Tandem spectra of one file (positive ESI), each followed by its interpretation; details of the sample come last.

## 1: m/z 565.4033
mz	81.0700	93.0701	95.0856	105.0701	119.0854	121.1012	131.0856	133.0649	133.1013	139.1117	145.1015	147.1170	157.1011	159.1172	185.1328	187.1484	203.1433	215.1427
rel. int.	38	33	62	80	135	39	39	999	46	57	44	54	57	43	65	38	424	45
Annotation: [M+H]+, C40H52O2, CC(C=CC=C(C)C=CC1=C(C)C(=O)CCC1(C)C)=CC=CC=C(C)C=CC=C(C)C=CC1=C(C)C(=O)CCC1(C)C, Canthaxanthin (Euglenanone) [level 2]. RT 10.1 min.
Annotated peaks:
81.0700 = C6H9+
93.0701 = C7H9+
95.0856 = C7H11+
105.0701 = C8H9+
119.0854 = C9H11+
121.1012 = C9H13+
131.0856 = C10H11+
133.0649 = C9H9O+
133.1013 = C10H13+
139.1117 = C9H15O+ (piece *C1=C(C)C(=O)CCC1(C)C)
145.1015 = C11H13+
147.1170 = C11H15+
157.1011 = C12H13+
159.1172 = C12H15+
185.1328 = C14H17+
187.1484 = C14H19+
203.1433 = C14H19O+ (piece *C=C(C)C=CC1=C(C)C(=O)CCC1(C)C)
215.1427 = C15H19O+

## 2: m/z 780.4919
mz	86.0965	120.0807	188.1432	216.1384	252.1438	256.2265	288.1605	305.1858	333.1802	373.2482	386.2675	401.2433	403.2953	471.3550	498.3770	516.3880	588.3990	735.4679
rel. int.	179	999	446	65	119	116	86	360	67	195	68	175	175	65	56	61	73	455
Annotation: Ion C43H66N5O8+, likely [M+NH4]+ of C43H62N4O8; structure open. Estimated probability 0.95. RT 7.6 min.
Annotated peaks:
86.0965 = C5H12N+
120.0807 = C8H10N+
188.1432 = C13H18N+
216.1384 = C14H18NO+
252.1438 = C10H22NO6+
256.2265 = C15H30NO2+
288.1605 = C17H22NO3+
305.1858 = C17H25N2O3+
333.1802 = C18H25N2O4+
373.2482 = C22H33N2O3+
401.2433 = C23H33N2O4+
403.2953 = C24H39N2O3+
471.3550 = C24H47N4O5+
735.4679 = C42H63N4O7+ (loss of CH3NO)

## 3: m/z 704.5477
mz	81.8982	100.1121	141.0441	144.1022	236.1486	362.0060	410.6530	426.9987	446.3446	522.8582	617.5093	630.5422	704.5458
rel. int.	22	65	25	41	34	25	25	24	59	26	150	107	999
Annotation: Lipid: DGTS 32:4 (C42H73NO7, [M+H]+). RT 9.4 min.
Annotated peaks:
100.1121 = C6H14N+
144.1022 = C7H14NO2+
236.1486 = C10H22NO5+
704.5458 = C42H74NO7+ (precursor)

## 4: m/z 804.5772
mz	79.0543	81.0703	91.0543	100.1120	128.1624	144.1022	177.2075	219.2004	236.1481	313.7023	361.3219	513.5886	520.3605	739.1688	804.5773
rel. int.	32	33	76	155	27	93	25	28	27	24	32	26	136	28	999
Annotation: Level 3: DGTS 40:10 | C50H77NO7 | [M+H]+. RT 9.3 min.
Annotated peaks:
79.0543 = C6H7+
81.0703 = C6H9+
91.0543 = C7H7+
100.1120 = C6H14N+
144.1022 = C7H14NO2+
804.5773 = C50H78NO7+ (precursor)

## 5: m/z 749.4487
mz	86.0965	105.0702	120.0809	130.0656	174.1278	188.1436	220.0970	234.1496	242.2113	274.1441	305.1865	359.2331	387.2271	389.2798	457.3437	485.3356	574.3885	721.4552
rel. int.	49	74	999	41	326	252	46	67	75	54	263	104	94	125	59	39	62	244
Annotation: Ion C42H61N4O8+, likely [M+H]+ of C42H60N4O8; structure open. Class: Peptidomimetics. Estimated probability 0.94. RT 7.1 min.
Annotated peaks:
86.0965 = C5H12N+
105.0702 = C8H9+
120.0809 = C8H10N+
130.0656 = C9H8N+
174.1278 = C12H16N+
188.1436 = C13H18N+
220.0970 = C12H14NO3+
234.1496 = C14H20NO2+
242.2113 = C14H28NO2+
274.1441 = C16H20NO3+
305.1865 = C17H25N2O3+
359.2331 = C21H31N2O3+
387.2271 = C22H31N2O4+
389.2798 = C23H37N2O3+
457.3437 = C28H45N2O3+
721.4552 = C41H61N4O7+ (loss of CO)

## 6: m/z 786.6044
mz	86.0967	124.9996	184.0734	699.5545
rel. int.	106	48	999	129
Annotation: phosphatidylcholine; PC 36:2; C44H84NO8P; [M+H]+. RT 9.1 min.
Annotated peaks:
86.0967 = C5H12N+
124.9996 = C2H6O4P+
184.0734 = C5H15NO4P+

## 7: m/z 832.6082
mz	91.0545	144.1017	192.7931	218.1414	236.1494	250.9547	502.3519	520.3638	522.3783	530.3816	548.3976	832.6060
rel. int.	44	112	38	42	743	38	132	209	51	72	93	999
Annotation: [M+H]+ of DGTS 42:10, C52H81NO7 (rule-based lipid annotation). RT 10.3 min.
Annotated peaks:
91.0545 = C7H7+
144.1017 = C7H14NO2+
236.1494 = C10H22NO5+
502.3519 = C30H48NO5+
520.3638 = C30H50NO6+
522.3783 = C30H52NO6+
548.3976 = C32H54NO6+
832.6060 = C52H82NO7+ (precursor)

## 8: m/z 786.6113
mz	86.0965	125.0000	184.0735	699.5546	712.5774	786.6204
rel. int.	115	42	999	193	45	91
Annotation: Unassigned. RT 9.0 min.

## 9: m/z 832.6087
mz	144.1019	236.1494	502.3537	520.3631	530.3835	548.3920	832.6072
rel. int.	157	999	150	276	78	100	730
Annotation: DGTS 42:10, C52H81NO7, [M+H]+; DGTS or DGTA betaine lipid by its class-specific fragments. RT 10.2 min.
Annotated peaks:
144.1019 = C7H14NO2+
236.1494 = C10H22NO5+
502.3537 = C30H48NO5+
520.3631 = C30H50NO6+
530.3835 = C32H52NO5+
832.6072 = C52H82NO7+ (precursor)

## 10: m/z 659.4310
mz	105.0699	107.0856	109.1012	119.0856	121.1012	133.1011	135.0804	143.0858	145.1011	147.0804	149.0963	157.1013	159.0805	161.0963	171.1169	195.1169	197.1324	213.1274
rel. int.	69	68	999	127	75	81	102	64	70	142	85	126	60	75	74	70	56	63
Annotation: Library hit: Fucoxanthin; C42H58O6; [M+H]+; CC(=O)OC1CC(C)(C)C(=C=CC(C)=CC=CC(C)=CC=CC=C(C)C=CC=C(C)C(=O)CC23OC2(C)CC(O)CC3(C)C)C(C)(O)C1. RT 7.0 min.
Annotated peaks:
105.0699 = C8H9+
107.0856 = C8H11+
109.1012 = C8H13+
119.0856 = C9H11+
121.1012 = C9H13+
133.1011 = C10H13+
135.0804 = C9H11O+
143.0858 = C11H11+
145.1011 = C11H13+
147.0804 = C10H11O+
149.0963 = C10H13O+
157.1013 = C12H13+
159.0805 = C11H11O+
161.0963 = C11H13O+
171.1169 = C13H15+
195.1169 = C15H15+
197.1324 = C15H17+
213.1274 = C15H17O+

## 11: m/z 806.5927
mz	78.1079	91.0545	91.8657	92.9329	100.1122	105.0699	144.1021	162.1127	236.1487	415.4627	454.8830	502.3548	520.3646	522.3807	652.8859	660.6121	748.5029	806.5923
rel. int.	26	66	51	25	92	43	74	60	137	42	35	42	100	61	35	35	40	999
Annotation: [M+H]+ of DGTS 40:9, C50H79NO7 (rule-based lipid annotation). Sum composition; the individual chains are not resolved. RT 10.1 min.
Annotated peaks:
91.0545 = C7H7+
100.1122 = C6H14N+
105.0699 = C8H9+
144.1021 = C7H14NO2+
162.1127 = C7H16NO3+
236.1487 = C10H22NO5+
502.3548 = C30H48NO5+
520.3646 = C30H50NO6+
522.3807 = C30H52NO6+
806.5923 = C50H80NO7+ (precursor)

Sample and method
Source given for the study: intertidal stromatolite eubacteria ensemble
Mass spectrometer: Q Exactive
Preparation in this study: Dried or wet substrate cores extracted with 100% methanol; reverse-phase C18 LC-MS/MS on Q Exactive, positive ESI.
Material: stromatolite substrate core
Time: day 1
Setting: Middle of pool
Method: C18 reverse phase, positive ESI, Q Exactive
Extract: methanol (100%)
Core depth: top
Dataset: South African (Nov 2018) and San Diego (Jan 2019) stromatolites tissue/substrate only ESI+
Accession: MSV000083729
